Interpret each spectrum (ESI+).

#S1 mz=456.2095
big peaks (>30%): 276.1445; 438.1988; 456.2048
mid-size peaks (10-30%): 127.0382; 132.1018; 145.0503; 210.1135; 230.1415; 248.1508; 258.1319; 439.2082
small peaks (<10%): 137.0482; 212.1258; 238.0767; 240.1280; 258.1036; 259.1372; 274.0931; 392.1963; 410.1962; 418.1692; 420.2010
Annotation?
Ion C18H34NO12+, likely [M+H]+ of C18H33NO12; structure open. Elutes at 39 s.
Chance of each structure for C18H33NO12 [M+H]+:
- CC(C)CC(NCC1(O)OCC(O)C(OC2OC(CO)C(O)C(O)C2O)C1O)C(=O)O: 0.30
- CC(C)CC(NCC1(O)OC(CO)C(OC2OC(CO)C(O)C(O)C2O)C1O)C(=O)O: 0.20
- none of these: 0.50
Peak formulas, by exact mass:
- 456.2048: C18H34NO12+ (precursor)
- 438.1988: C18H32NO11+ loss of H2O
- 276.1445: C12H22NO6+
- 248.1508: C11H22NO5+
- 210.1135: C11H16NO3+
- 145.0503: C6H9O4+
- 132.1018: C6H14NO2+
- 127.0382: C6H7O3+

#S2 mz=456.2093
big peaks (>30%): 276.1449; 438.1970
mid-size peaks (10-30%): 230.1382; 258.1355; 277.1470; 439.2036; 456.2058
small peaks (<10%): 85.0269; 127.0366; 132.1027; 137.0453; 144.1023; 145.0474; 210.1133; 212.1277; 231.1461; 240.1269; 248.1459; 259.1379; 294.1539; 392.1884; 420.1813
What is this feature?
Ion C18H34NO12+, likely [M+H]+ of C18H33NO12; structure open. Elutes at 44 s.
Chance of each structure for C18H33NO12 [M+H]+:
- CC(C)CC(NCC1(O)OCC(O)C(OC2OC(CO)C(O)C(O)C2O)C1O)C(=O)O: 0.30
- CC(C)CC(NCC1(O)OC(CO)C(OC2OC(CO)C(O)C(O)C2O)C1O)C(=O)O: 0.20
- none of these: 0.50
Peak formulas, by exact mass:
- 456.2058: C18H34NO12+ (precursor)
- 438.1970: C18H32NO11+ loss of H2O
- 276.1449: C12H22NO6+
- 258.1355: C12H20NO5+
- 230.1382: C11H20NO4+
- 210.1133: C11H16NO3+
- 144.1023: C7H14NO2+
- 132.1027: C6H14NO2+

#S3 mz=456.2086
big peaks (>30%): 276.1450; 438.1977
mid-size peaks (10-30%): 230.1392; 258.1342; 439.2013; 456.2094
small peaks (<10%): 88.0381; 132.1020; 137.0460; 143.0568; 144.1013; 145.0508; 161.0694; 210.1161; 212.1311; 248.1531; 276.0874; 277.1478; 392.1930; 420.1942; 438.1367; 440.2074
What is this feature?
Ion C18H34NO12+, likely [M+H]+ of C18H33NO12; structure open. Elutes at 47 s.
Chance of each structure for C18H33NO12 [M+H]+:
- CC(C)CC(NCC1(O)OCC(O)C(OC2OC(CO)C(O)C(O)C2O)C1O)C(=O)O: 0.30
- CC(C)CC(NCC1(O)OC(CO)C(OC2OC(CO)C(O)C(O)C2O)C1O)C(=O)O: 0.20
- none of these: 0.50
Peak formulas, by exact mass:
- 456.2094: C18H34NO12+ (precursor)
- 438.1977: C18H32NO11+ loss of H2O
- 276.1450: C12H22NO6+
- 258.1342: C12H20NO5+
- 230.1392: C11H20NO4+
- 145.0508: C6H9O4+
- 144.1013: C7H14NO2+
- 132.1020: C6H14NO2+

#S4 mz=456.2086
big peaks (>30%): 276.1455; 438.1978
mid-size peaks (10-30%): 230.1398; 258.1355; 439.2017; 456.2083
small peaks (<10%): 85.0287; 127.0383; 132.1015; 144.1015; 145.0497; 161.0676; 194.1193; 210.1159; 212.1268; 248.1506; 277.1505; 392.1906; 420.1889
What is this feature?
Ion C18H34NO12+, likely [M+H]+ of C18H33NO12; structure open. Elutes at 47 s.
Chance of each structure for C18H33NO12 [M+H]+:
- CC(C)CC(NCC1(O)OCC(O)C(OC2OC(CO)C(O)C(O)C2O)C1O)C(=O)O: 0.30
- CC(C)CC(NCC1(O)OC(CO)C(OC2OC(CO)C(O)C(O)C2O)C1O)C(=O)O: 0.20
- none of these: 0.50
Peak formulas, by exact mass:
- 456.2083: C18H34NO12+ (precursor)
- 438.1978: C18H32NO11+ loss of H2O
- 276.1455: C12H22NO6+
- 258.1355: C12H20NO5+
- 248.1506: C11H22NO5+
- 230.1398: C11H20NO4+
- 144.1015: C7H14NO2+
- 132.1015: C6H14NO2+

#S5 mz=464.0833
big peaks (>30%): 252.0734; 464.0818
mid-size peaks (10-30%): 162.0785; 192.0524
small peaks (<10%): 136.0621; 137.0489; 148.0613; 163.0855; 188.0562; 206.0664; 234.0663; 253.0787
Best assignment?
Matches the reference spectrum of 2-[[9-[(2S,3S,4R,5R)-3,4-dihydroxy-5-(phosphonooxymethyl)oxolan-2-yl]purin-6-yl]amino]butanedioic acid. Formula C14H18N5O11P, ion [M+H]+, structure O=C(O)CC(Nc1ncnc2c1ncn2C1OC(COP(=O)(O)O)C(O)C1O)C(=O)O. Class: Purine nucleotides. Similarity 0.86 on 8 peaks. Elutes at 52 s.
Peak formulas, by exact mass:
- 464.0818: C14H19N5O11P+ (precursor)
- 234.0663: C14H8N3O+
- 136.0621: C5H6N5+ protonated adenine

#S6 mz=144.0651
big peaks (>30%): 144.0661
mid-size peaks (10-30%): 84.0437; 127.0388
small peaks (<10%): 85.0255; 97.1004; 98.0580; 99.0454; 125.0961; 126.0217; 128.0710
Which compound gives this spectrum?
The ion is C6H10NO3+. Elutes at 57 s.
Chance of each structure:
- Glutamic acid gamma methyl ester, COC(=O)CCC(N)C(=O)O as [M+H-H2O]+: 0.36
- 3-aminoadipic acid, NC(CCC(=O)O)CC(=O)O as [M+H-H2O]+: 0.05
- Aminoadipate, NC(CCCC(=O)O)C(=O)O as [M+H-H2O]+: 0.04
- methyl glutamate, COC(=O)C(N)CCC(=O)O as [M+H-H2O]+: 0.04
- Methyl L-pyroglutamate, COC(=O)C1CCC(O)=N1 as [M+H]+: 0.03
- none of these: 0.48
Peak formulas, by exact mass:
- 144.0661: C6H10NO3+ (precursor)
- 127.0388: C6H7O3+ loss of NH3
- 99.0454: C5H7O2+ loss of CH3NO
- 84.0437: C4H6NO+ loss of C2H4O2

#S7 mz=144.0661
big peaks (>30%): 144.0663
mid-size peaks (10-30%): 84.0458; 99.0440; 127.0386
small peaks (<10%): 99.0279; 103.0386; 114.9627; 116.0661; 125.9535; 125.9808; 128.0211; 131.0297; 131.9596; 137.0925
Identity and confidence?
Ion C6H10NO3+, likely [M+H]+ of C6H9NO3; structure open. Elutes at 60 s.
Peak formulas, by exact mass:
- 144.0663: C6H10NO3+ (precursor)
- 127.0386: C6H7O3+ loss of NH3
- 103.0386: C4H7O3+ loss of C2H3N
- 99.0440: C5H7O2+ loss of CH3NO
- 84.0458: C4H6NO+ loss of C2H4O2

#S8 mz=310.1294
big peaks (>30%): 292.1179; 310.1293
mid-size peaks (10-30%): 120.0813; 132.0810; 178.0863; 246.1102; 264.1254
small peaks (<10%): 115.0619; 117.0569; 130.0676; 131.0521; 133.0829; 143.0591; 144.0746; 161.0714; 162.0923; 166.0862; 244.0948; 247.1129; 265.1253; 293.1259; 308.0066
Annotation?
The ion is C15H20NO6+. Class: Carboxylic acids and derivatives. Elutes at 64 s.
Peak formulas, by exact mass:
- 310.1293: C15H20NO6+ (precursor)
- 293.1259: C15H19NO5+•
- 292.1179: C15H18NO5+ loss of H2O
- 264.1254: C14H18NO4+ loss of CH2O2
- 244.0948: C11H16O6+•
- 178.0863: C10H12NO2+
- 166.0862: C9H12NO2+
- 162.0923: C10H12NO+
- 132.0810: C9H10N+
- 120.0813: C8H10N+
- 117.0569: C8H7N+•

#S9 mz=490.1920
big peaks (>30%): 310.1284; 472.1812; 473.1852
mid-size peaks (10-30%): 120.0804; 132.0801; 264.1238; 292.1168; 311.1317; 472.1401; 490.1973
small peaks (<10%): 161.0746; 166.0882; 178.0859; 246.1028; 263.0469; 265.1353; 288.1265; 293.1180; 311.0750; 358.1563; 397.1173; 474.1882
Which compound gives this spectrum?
Ion C21H32NO12+, likely [M+H]+ of C21H31NO12; structure open. Elutes at 68 s.
Chance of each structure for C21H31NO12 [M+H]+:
- O=C(O)C(Cc1ccccc1)NCC1(O)OCC(O)C(OC2OC(CO)C(O)C(O)C2O)C1O: 0.30
- O=C(O)C(Cc1ccccc1)NCC1(O)OC(CO)C(OC2OC(CO)C(O)C(O)C2O)C1O (in silico): 0.05
- none of these: 0.65
Peak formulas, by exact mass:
- 490.1973: C21H32NO12+ (precursor)
- 472.1812: C21H30NO11+ loss of H2O
- 311.0750: C14H15O8+
- 310.1284: C15H20NO6+
- 292.1168: C15H18NO5+
- 264.1238: C14H18NO4+
- 178.0859: C10H12NO2+
- 132.0801: C9H10N+
- 120.0804: C8H10N+

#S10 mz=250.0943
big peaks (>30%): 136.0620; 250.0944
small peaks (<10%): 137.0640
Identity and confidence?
The ion is C10H12N5O3+. Elutes at 69 s.
Chance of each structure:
- Adenosine, Nc1ncnc2c1ncn2C1OC(CO)C(O)C1O as [M+H-H2O]+: 0.30
- Nc1ncnc2c1ncn2C1OC(CO)=CC1O as [M+H]+: 0.07
- 5-(6-aminopurin-9-yl)-3-hydroxyoxolane-2-carbaldehyde, Nc1ncnc2c1ncn2C1CC(O)C(C=O)O1 as [M+H]+: 0.05
- none of these: 0.58
Peak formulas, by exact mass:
- 250.0944: C10H12N5O3+ (precursor)
- 136.0620: C5H6N5+

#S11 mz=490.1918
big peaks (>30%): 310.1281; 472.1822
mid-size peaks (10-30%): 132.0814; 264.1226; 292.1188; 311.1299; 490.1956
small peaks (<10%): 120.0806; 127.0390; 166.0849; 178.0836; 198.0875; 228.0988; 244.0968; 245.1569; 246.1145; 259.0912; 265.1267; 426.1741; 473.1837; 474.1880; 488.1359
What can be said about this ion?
Ion C21H32NO12+, likely [M+H]+ of C21H31NO12; structure open. Elutes at 71 s.
Chance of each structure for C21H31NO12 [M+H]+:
- O=C(O)C(Cc1ccccc1)NCC1(O)OCC(O)C(OC2OC(CO)C(O)C(O)C2O)C1O: 0.30
- O=C(O)C(Cc1ccccc1)NCC1(O)OC(CO)C(OC2OC(CO)C(O)C(O)C2O)C1O (in silico): 0.05
- none of these: 0.65
Peak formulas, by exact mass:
- 490.1956: C21H32NO12+ (precursor)
- 472.1822: C21H30NO11+ loss of H2O
- 310.1281: C15H20NO6+
- 292.1188: C15H18NO5+
- 264.1226: C14H18NO4+
- 246.1145: C14H16NO3+
- 244.0968: C14H14NO3+
- 132.0814: C9H10N+
- 127.0390: C6H7O3+
- 120.0806: C8H10N+

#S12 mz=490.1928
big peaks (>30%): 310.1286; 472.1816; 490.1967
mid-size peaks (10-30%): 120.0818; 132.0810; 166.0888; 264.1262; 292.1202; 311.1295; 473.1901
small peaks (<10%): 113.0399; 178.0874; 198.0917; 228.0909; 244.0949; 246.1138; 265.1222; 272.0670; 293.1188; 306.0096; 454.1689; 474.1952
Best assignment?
Ion C21H32NO12+, likely [M+H]+ of C21H31NO12; structure open. Elutes at 72 s.
Chance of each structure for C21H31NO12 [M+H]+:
- O=C(O)C(Cc1ccccc1)NCC1(O)OCC(O)C(OC2OC(CO)C(O)C(O)C2O)C1O: 0.30
- O=C(O)C(Cc1ccccc1)NCC1(O)OC(CO)C(OC2OC(CO)C(O)C(O)C2O)C1O (in silico): 0.05
- none of these: 0.65
Peak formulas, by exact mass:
- 490.1967: C21H32NO12+ (precursor)
- 473.1901: C21H31NO11+•
- 472.1816: C21H30NO11+ loss of H2O
- 310.1286: C15H20NO6+
- 293.1188: C19H17O3+
- 292.1202: C15H18NO5+
- 265.1222: C18H17O2+
- 198.0917: C13H12NO+
- 178.0874: C10H12NO2+
- 132.0810: C9H10N+
- 120.0818: C8H10N+
- 113.0399: C9H5+

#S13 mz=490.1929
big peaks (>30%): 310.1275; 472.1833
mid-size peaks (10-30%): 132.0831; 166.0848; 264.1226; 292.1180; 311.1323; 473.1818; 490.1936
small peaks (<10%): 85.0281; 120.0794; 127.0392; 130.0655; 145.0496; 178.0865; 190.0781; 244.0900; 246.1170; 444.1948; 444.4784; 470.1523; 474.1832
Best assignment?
Ion C21H32NO12+, likely [M+H]+ of C21H31NO12; structure open. Elutes at 74 s.
Chance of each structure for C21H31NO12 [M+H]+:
- O=C(O)C(Cc1ccccc1)NCC1(O)OCC(O)C(OC2OC(CO)C(O)C(O)C2O)C1O: 0.30
- O=C(O)C(Cc1ccccc1)NCC1(O)OC(CO)C(OC2OC(CO)C(O)C(O)C2O)C1O (in silico): 0.05
- none of these: 0.65
Peak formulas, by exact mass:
- 490.1936: C21H32NO12+ (precursor)
- 472.1833: C21H30NO11+ loss of H2O
- 310.1275: C15H20NO6+
- 292.1180: C15H18NO5+
- 264.1226: C14H18NO4+
- 178.0865: C10H12NO2+
- 130.0655: C9H8N+
- 127.0392: C6H7O3+
- 85.0281: C4H5O2+

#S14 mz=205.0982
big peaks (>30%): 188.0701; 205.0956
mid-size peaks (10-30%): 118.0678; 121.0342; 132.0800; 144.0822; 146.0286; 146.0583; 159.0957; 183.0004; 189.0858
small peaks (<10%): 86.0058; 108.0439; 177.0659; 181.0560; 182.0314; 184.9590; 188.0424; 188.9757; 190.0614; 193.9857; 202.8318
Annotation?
Ion C11H13N2O2+, likely [M+H]+ of C11H12N2O2; structure open. Elutes at 86 s.
Chance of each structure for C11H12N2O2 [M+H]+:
- Tryptophan, NC(Cc1c[nH]c2ccccc12)C(=O)O: 0.43
- none of these: 0.57
Peak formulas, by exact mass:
- 205.0956: C11H13N2O2+ (precursor)
- 188.0701: C11H10NO2+ loss of NH3
- 177.0659: C9H9N2O2+ loss of C2H4
- 144.0822: C10H10N+ loss of CH3NO2
- 132.0800: C9H10N+ loss of C2H3NO2
- 108.0439: C6H6NO+ loss of C5H7NO

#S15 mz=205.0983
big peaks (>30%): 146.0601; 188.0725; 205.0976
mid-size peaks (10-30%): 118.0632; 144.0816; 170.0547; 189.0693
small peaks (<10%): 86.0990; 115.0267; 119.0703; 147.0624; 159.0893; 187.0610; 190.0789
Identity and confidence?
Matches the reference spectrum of Tryptophan. Formula C11H12N2O2, ion [M+H]+, structure NC(Cc1c[nH]c2ccccc12)C(=O)O. The spectrum does not separate it from O=C(O)CNCc1c[nH]c2ccccc12. Class: Indoles and derivatives. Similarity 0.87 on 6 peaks. Elutes at 87 s.
Peak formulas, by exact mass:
- 205.0976: C11H13N2O2+ (precursor)
- 146.0601: C9H8NO+ loss of C2H5NO
- 144.0816: C10H10N+ loss of CH3NO2

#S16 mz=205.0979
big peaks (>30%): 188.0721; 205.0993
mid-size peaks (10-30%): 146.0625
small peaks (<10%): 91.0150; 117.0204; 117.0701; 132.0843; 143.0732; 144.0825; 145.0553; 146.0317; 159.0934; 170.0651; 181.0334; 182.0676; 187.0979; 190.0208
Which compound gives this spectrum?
Putatively Tryptophan (C11H12N2O2, [M+H]+): NC(Cc1c[nH]c2ccccc12)C(=O)O The isomer O=C(O)CNCc1c[nH]c2ccccc12 fits about as well. (Indoles and derivatives). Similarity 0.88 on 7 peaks. Elutes at 88 s.
Peak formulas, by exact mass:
- 205.0993: C11H13N2O2+ (precursor)
- 188.0721: C11H10NO2+ loss of NH3

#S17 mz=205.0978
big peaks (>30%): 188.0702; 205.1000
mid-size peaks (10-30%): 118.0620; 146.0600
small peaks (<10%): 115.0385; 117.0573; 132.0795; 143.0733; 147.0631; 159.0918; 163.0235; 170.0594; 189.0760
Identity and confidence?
Tryptophan, C11H12N2O2, [M+H]+, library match (level 2). SMILES NC(Cc1c[nH]c2ccccc12)C(=O)O The spectrum does not separate it from O=C(O)CNCc1c[nH]c2ccccc12. Compound class: Organoheterocyclic compounds > Indoles and derivatives. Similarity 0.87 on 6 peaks. Elutes at 89 s.
Peak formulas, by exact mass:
- 188.0702: C11H10NO2+ loss of NH3
- 170.0594: C11H8NO+ loss of H2O + NH3
- 159.0918: C10H11N2+ loss of CH2O2
- 146.0600: C9H8NO+ loss of C2H5NO

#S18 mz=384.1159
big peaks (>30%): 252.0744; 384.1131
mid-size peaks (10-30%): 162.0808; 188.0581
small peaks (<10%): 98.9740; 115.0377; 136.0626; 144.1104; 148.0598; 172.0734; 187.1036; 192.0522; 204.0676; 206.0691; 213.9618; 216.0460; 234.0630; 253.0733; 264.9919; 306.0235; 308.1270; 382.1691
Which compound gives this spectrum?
Level 3: C14H17N5O8 | [M+H]+ | S-N6-succinyladenosine or isomer | c12ncn(C3OC(CO)C(O)C3O)c1ncnc2NC(CC(=O)O)C(=O)O. Belongs to Nucleosides, nucleotides, and analogues / Purine nucleosides. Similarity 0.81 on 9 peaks. Elutes at 108 s.
Peak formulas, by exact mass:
- 384.1131: C14H18N5O8+ (precursor)
- 253.0733: C13H9N4O2+
- 216.0460: C3H10N3O8+
- 192.0522: C7H6N5O2+
- 148.0598: C5H10NO4+
- 136.0626: C5H6N5+

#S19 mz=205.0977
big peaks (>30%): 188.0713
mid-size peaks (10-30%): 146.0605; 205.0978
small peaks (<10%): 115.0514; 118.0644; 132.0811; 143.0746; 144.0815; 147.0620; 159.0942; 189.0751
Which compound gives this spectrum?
Level 2: Tryptophan | C11H12N2O2 | [M+H]+ | NC(Cc1c[nH]c2ccccc12)C(=O)O The spectrum does not separate it from O=C(O)CNCc1c[nH]c2ccccc12. Belongs to Organoheterocyclic compounds / Indoles and derivatives. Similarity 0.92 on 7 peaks. Elutes at 109 s.
Peak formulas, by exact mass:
- 205.0978: C11H13N2O2+ (precursor)
- 188.0713: C11H10NO2+ loss of NH3
- 146.0605: C9H8NO+ loss of C2H5NO
- 144.0815: C10H10N+ loss of CH3NO2
- 132.0811: C9H10N+ loss of C2H3NO2
- 118.0644: C8H8N+ loss of C3H5NO2

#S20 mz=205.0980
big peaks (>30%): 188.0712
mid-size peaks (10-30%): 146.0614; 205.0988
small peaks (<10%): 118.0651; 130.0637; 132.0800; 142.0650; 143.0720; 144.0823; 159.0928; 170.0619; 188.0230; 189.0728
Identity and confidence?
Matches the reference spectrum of Tryptophan. Formula C11H12N2O2, ion [M+H]+, structure NC(Cc1c[nH]c2ccccc12)C(=O)O. Could also be O=C(O)CNCc1c[nH]c2ccccc12. (Organoheterocyclic compounds / Indoles and derivatives). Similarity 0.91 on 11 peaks. Elutes at 110 s.
Peak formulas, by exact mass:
- 205.0988: C11H13N2O2+ (precursor)
- 188.0712: C11H10NO2+ loss of NH3
- 159.0928: C10H11N2+ loss of CH2O2
- 146.0614: C9H8NO+ loss of C2H5NO
- 144.0823: C10H10N+ loss of CH3NO2
- 142.0650: C10H8N+ loss of CH5NO2
- 132.0800: C9H10N+ loss of C2H3NO2
- 118.0651: C8H8N+ loss of C3H5NO2

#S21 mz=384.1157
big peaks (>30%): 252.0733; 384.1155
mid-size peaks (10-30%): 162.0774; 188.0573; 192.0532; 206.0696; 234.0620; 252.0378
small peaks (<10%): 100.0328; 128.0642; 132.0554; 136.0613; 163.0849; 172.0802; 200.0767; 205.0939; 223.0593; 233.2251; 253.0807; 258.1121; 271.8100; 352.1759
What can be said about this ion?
[M+H]+ of C14H17N5O8. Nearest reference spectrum S-N6-succinyladenosine, O=C(O)CC(Nc1ncnc2c1ncn2C1OC(CO)C(O)C1O)C(=O)O; the fit is partial, so an isomer is as likely. (Purine nucleosides). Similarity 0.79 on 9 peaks. Elutes at 110 s.
Peak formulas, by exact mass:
- 384.1155: C14H18N5O8+ (precursor)
- 252.0733: C9H10N5O4+
- 206.0696: C10H10N2O3+•
- 188.0573: C8H6N5O+

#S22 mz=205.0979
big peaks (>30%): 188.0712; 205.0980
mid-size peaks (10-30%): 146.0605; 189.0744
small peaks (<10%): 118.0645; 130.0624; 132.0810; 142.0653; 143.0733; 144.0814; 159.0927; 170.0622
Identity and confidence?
Neutral formula C11H12N2O2 ([M+H]+); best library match Tryptophan, SMILES NC(Cc1c[nH]c2ccccc12)C(=O)O. The spectrum does not separate it from O=C(O)CNCc1c[nH]c2ccccc12. (Indoles and derivatives). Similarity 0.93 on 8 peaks. Elutes at 111 s.
Peak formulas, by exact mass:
- 205.0980: C11H13N2O2+ (precursor)
- 188.0712: C11H10NO2+ loss of NH3
- 159.0927: C10H11N2+ loss of CH2O2
- 146.0605: C9H8NO+ loss of C2H5NO
- 144.0814: C10H10N+ loss of CH3NO2
- 142.0653: C10H8N+ loss of CH5NO2
- 132.0810: C9H10N+ loss of C2H3NO2
- 118.0645: C8H8N+ loss of C3H5NO2

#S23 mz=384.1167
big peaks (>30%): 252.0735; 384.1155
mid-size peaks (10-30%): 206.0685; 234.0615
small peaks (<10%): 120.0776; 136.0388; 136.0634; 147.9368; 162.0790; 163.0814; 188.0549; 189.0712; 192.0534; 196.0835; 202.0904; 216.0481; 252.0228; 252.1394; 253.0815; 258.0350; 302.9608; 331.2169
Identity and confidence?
Tentative: S-N6-succinyladenosine (C14H17N5O8, [M+H]+), C(C(=O)O)C(Nc1ncnc2c1ncn2C1OC(CO)C(O)C1O)C(=O)O, or a close isomer. Class: Nucleosides, nucleotides, and analogues / Purine nucleosides. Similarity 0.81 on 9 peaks. Elutes at 111 s.
Peak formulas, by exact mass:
- 384.1155: C14H18N5O8+ (precursor)
- 252.0735: C9H10N5O4+
- 206.0685: C8H8N5O2+
- 188.0549: C7H10NO5+

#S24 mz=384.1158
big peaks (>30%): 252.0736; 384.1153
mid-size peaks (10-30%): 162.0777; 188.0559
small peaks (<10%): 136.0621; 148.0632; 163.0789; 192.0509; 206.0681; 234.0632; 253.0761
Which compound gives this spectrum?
C14H17N5O8, seen as [M+H]+. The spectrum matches S-N6-succinyladenosine, O=C(O)CC(Nc1ncnc2c1ncn2C1OC(CO)C(O)C1O)C(=O)O (MSI level 2). Compound class: Purine nucleosides. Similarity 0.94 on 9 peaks. Elutes at 121 s.
Peak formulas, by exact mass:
- 384.1153: C14H18N5O8+ (precursor)
- 252.0736: C9H10N5O4+
- 234.0632: C9H8N5O3+
- 206.0681: C8H8N5O2+
- 162.0777: C7H8N5+
- 136.0621: C5H6N5+ protonated adenine

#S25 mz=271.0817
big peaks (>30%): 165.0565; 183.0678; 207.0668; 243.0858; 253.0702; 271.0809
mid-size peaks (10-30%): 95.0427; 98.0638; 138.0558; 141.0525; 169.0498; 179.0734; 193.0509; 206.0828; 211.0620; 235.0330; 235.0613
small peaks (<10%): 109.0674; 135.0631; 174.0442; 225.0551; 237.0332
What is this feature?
The ion is C12H15O7+. Elutes at 145 s.
Peak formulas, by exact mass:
- 271.0809: C12H15O7+ (precursor)
- 253.0702: C12H13O6+ loss of H2O
- 243.0858: C11H15O6+ loss of CO
- 235.0613: C12H11O5+ loss of 2 H2O
- 211.0620: C10H11O5+ loss of C2H4O2
- 207.0668: C11H11O4+ loss of CH2O2 + H2O
- 193.0509: C10H9O4+ loss of C2H6O3
- 169.0498: C8H9O4+

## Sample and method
Sample origin: Mus musculus
Mass spectrometer: maXis
Study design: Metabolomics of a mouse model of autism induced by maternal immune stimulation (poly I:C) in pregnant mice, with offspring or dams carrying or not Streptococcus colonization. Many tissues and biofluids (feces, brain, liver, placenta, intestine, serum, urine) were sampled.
Material: liver
Treatment: saline, no Streptococcus
Data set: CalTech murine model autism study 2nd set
